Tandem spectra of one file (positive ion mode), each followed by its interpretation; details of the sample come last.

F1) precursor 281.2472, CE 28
>30%: 71.086 [C5H11+],81.070 [C6H9+],57.070 [C4H9+],83.086 [C6H11+],69.070 [C5H9+],97.101 [C7H13+],141.127 [C9H17O+],95.086 [C7H11+],67.055 [C5H7+],109.101 [C8H13+]
-> The ion is C18H33O2+. Likely class: Fatty Acyls. Confidence 1.00.

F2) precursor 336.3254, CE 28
>30%: 336.325 [precursor],95.086 [C7H11+],319.299 [C22H39O+],81.070 [C6H9+],69.070 [C5H9+],109.101 [C8H13+],97.101 [C7H13+],83.086 [C6H11+],288.879
10-30%: 67.055 [C5H7+]
-> The ion is C22H42NO+. Confidence 0.96.

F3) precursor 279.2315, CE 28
>30%: 95.086 [C7H11+],81.070 [C6H9+],279.231 [precursor],67.055 [C5H7+],109.101 [C8H13+]
10-30%: 123.117 [C9H15+]
-> The ion is C18H31O2+. Likely class: Fatty Acyls. Confidence 1.00.

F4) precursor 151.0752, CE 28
>30%: 151.075 [precursor]
10-30%: 123.080 [C8H11O+],95.086 [C7H11+]
<10%: 67.055 [C5H7+],88.004,81.070 [C6H9+],97.010
-> The ion is C9H11O2+. Confidence 1.00.
Ranked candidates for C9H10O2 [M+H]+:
12% 2-Ethyl-4-(2-furanyl)-2-propenal, CCC(C=O)=Cc1ccco1
6% 2-methyl-3-(3-methylfuran-2-yl)prop-2-enal, CC(C=O)=Cc1occc1C
82% something else

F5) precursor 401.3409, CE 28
>30%: 401.340 [precursor],383.330 [C27H43O+]
10-30%: 95.086 [C7H11+],365.319 [C27H41+],177.127 [C12H17O+],109.101 [C8H13+],384.334,133.101 [C10H13+],135.117 [C10H15+],159.117 [C12H15+]
-> Likely formula C27H44O2 ([M+H]+, ion C27H45O2+). Confidence 0.82.
Ranked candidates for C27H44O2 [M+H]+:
4% CC(C)CCCC(C)C1CCC2C1(C)CCC13OC21CC=C1CC(O)CCC13C
4% CC(C)CCCC(C)C1CCC2C3=C(CCC21C)C1(C)CCC(O)CC1CC3=O
4% alfacalcidol, C=C1C(=CC=C2CCCC3(C)C2CCC3C(C)CCCC(C)C)CC(O)CC1O
4% CC(CCC(C)(C)C)C1CCC2C3CC=C4CC(O)CCC4(C)C3C(=O)CC12C
84% something else

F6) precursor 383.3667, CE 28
>30%: 383.367 [precursor],147.117 [C11H15+]
10-30%: 161.132 [C12H17+],135.117 [C10H15+],109.101 [C8H13+],95.086 [C7H11+],81.070 [C6H9+]
-> The ion is C28H47+. Likely class: Steroids and steroid derivatives. Confidence 1.00.

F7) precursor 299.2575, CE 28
>30%: 299.257 [precursor],141.127 [C9H17O+],81.070 [C6H9+],71.086 [C5H11+],57.070 [C4H9+],299.261 [precursor],95.086 [C7H11+],97.101 [C7H13+],83.086 [C6H11+],69.070 [C5H9+]
-> The ion is C18H35O3+. Likely class: Glycerolipids. Confidence 1.00.

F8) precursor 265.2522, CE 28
>30%: 83.086 [C6H11+],69.070 [C5H9+],265.252 [precursor],97.101 [C7H13+],95.086 [C7H11+],81.070 [C6H9+],247.242 [C18H31+],121.101 [C9H13+],55.018 [C3H3O+],135.117 [C10H15+]
-> The ion is C18H33O+. Likely class: Fatty Acyls. Confidence 1.00.

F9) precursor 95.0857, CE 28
>30%: 95.086 [precursor],67.055 [C5H7+]
10-30%: 55.055 [C4H7+],93.070
-> The ion is C7H11+. Confidence 0.99.

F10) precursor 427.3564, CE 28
>30%: 427.358 [precursor],81.070 [C6H9+],409.347 [C29H45O+]
10-30%: 165.091 [C10H13O2+],95.086 [C7H11+],69.070 [C5H9+],109.101 [C8H13+],121.101 [C9H13+],123.117 [C9H15+],149.132 [C11H17+]
-> The ion is C29H47O2+. Another ion of the same compound would help confirm this. Confidence 0.97.

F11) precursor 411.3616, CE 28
>30%: 411.361 [precursor]
10-30%: 393.351 [C29H45+],109.101 [C8H13+],95.086 [C7H11+],215.179 [C16H23+],121.101 [C9H13+],81.070 [C6H9+],271.242 [C20H31+],227.179 [C17H23+],159.117 [C12H15+]
-> The ion is C29H47O+. Confidence 1.00.

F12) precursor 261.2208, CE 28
>30%: 261.221 [precursor],243.210 [C18H27+]
10-30%: 121.101 [C9H13+],135.117 [C10H15+],81.070 [C6H9+],107.086 [C8H11+],244.214,93.070 [C7H9+],149.132 [C11H17+],163.148 [C12H19+]
-> The ion is C18H29O+. Confidence 1.00.

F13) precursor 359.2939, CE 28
>30%: 359.293 [precursor],135.117 [C10H15+],95.086 [C7H11+],149.132 [C11H17+],81.070 [C6H9+]
10-30%: 121.101 [C9H13+],109.101 [C8H13+],107.086 [C8H11+],163.148 [C12H19+],195.138 [C12H19O2+]
-> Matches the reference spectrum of Lithocholic acid. Formula C24H40O3, ion [M+H-H2O]+, structure CC(CCC(=O)O)C1CCC2C3CCC4CC(O)CCC4(C)C3CCC12C. Class: Steroids and steroid derivatives.

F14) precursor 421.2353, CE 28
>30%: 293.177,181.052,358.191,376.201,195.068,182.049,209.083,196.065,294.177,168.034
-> No annotation.

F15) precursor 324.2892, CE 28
>30%: 109.101 [C8H13+],95.086 [C7H11+],81.070 [C6H9+],69.070 [C5H9+],97.101 [C7H13+],83.086 [C6H11+],123.117 [C9H15+],71.086 [C5H11+]
-> The ion is C20H38NO2+. Another ion of the same compound would help confirm this. Confidence 0.97.

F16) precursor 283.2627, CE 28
>30%: 73.029 [C3H5O2+],283.262 [precursor]
10-30%: 71.086 [C5H11+],69.070 [C5H9+],57.070 [C4H9+],83.086 [C6H11+],97.101 [C7H13+],81.070 [C6H9+],247.241 [C18H31+],95.086 [C7H11+]
-> The ion is C18H35O2+. Likely class: Fatty Acyls. Confidence 1.00.

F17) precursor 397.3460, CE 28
>30%: 397.346 [precursor]
10-30%: 379.336 [C28H43+],159.117 [C12H15+],95.086 [C7H11+],81.070 [C6H9+],109.101 [C8H13+],107.085 [C8H11+],69.070 [C5H9+],83.086 [C6H11+],145.101 [C11H13+]
-> The ion is C28H45O+. Likely class: Steroids and steroid derivatives. Confidence 1.00.

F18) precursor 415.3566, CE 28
>30%: 271.205 [C19H27O+],415.357 [precursor],69.070 [C5H9+],253.195
10-30%: 397.347 [C28H45O+],161.132 [C12H17+],95.086 [C7H11+],272.208,121.101 [C9H13+],109.101 [C8H13+]
-> The ion is C28H47O2+. Likely class: Steroids and steroid derivatives. Confidence 0.99.

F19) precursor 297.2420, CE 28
>30%: 279.231 [C18H31O2+],81.070 [C6H9+],171.117,71.086 [C5H11+],95.086 [C7H11+],297.241 [precursor]
-> The ion is C18H33O3+. Confidence 1.00.

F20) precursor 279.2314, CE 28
>30%: 81.070 [C6H9+],95.086 [C7H11+],279.231 [precursor],67.055 [C5H7+],109.101 [C8H13+],123.117 [C9H15+]
10-30%: 137.132 [C10H17+],263.237,69.070 [C5H9+],121.101 [C9H13+]
-> The ion is C18H31O2+. Likely class: Fatty Acyls. Confidence 1.00. Co-elutes with F19, which gives this ion as a fragment: possibly formed in the source.

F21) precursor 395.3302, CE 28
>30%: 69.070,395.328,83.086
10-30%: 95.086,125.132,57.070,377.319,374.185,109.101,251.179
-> Unassigned.

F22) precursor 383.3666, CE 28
>30%: 383.367 [precursor]
10-30%: 95.086 [C7H11+],81.070 [C6H9+],135.117 [C10H15+],161.132 [C12H17+],215.178,109.101 [C8H13+]
-> The ion is C28H47+. Likely class: Steroids and steroid derivatives. Confidence 1.00.

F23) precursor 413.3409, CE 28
>30%: 413.341 [precursor],69.070 [C5H9+]
10-30%: 83.086 [C6H11+],253.195 [C19H25+]
<10%: 109.101 [C8H13+],57.070 [C4H9+],81.070 [C6H9+],395.329 [C28H43O+],157.101 [C12H13+],125.132 [C9H17+]
-> The ion is C28H45O2+. Confidence 1.00.

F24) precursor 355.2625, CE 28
>30%: 355.262 [precursor]
10-30%: 159.116 [C12H15+],81.070 [C6H9+],147.117 [C11H15+],95.085 [C7H11+]
-> The ion is C24H35O2+. Likely class: Steroids and steroid derivatives. Confidence 0.99.
Ranked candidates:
6% CC12CCC(O)CC1=CC(=O)C1C2CCC2(C)C(C3=CCCC3)CCC12 as [M+H]+
4% CC(CCC(=O)O)C1CCC2C3=CCC4=CCCCC4(C)C3=CCC21C as [M+H]+
4% 3beta,6beta-Dihydroxychol-4-en-24-oic Acid, CC(CCC(=O)O)C1CCC2C3CC(O)C4=CC(O)CCC4(C)C3CCC12C as [M+H-2H2O]+
86% something else

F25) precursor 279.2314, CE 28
>30%: 81.070 [C6H9+],95.086 [C7H11+],279.231 [precursor],67.055 [C5H7+],109.101 [C8H13+]
-> The ion is C18H31O2+. Likely class: Fatty Acyls. Confidence 1.00.

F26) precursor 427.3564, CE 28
>30%: 165.091 [C10H13O2+],427.356 [precursor],83.086 [C6H11+]
10-30%: 69.070 [C5H9+],95.086 [C7H11+],81.070 [C6H9+],205.122 [C13H17O2+],97.101 [C7H13+]
<10%: 109.101 [C8H13+],166.094
-> The ion is C29H47O2+. Likely class: Prenol lipids. Confidence 0.99.

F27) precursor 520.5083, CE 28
>30%: 520.508 [precursor]
10-30%: 95.086 [C7H11+],83.086 [C6H11+]
<10%: 81.070 [C6H9+],502.498 [C34H64NO+],69.070 [C5H9+],67.055 [C5H7+]
-> The ion is C34H66NO2+. Confidence 1.00.

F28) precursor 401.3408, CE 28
>30%: 401.340 [precursor]
10-30%: 383.330 [C27H43O+],95.086 [C7H11+],175.111 [C12H15O+]
<10%: 109.101 [C8H13+],81.070 [C6H9+],83.086 [C6H11+],69.070 [C5H9+],365.319 [C27H41+],384.334
-> Likely formula C27H44O2 ([M+H]+, ion C27H45O2+). Likely class: Steroids and steroid derivatives. Confidence 0.88.
Ranked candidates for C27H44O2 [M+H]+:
15% CC(C)CCCC(C)C1CCC2C3CC(O)C4=CC(=O)CCC4(C)C3CCC12C
8% CC(C)CCCC(C)C1CCC2C3CCC45OC4C(=O)CCC5(C)C3CCC12C
7% CC(C)CCCC(C)C1CCC2C3C(O)CC4=CCC(=O)CC4(C)C3CCC12C
70% something else

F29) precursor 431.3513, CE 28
>30%: 431.349 [precursor],151.075 [C9H11O2+]
10-30%: 273.220 [C19H29O+],95.086 [C7H11+],81.070 [C6H9+],83.086 [C6H11+],69.070 [C5H9+],255.210 [C19H27+],109.101 [C8H13+],191.106 [C12H15O2+]
-> The ion is C28H47O3+. Confidence 0.99.

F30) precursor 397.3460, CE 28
>30%: 397.346 [precursor],379.335 [C28H43+]
10-30%: 69.070 [C5H9+],81.070 [C6H9+],211.147 [C16H19+],95.086 [C7H11+],83.086 [C6H11+],213.163 [C16H21+],185.132 [C14H17+],109.101 [C8H13+]
-> The ion is C28H45O+. Likely class: Steroids and steroid derivatives. Confidence 1.00.
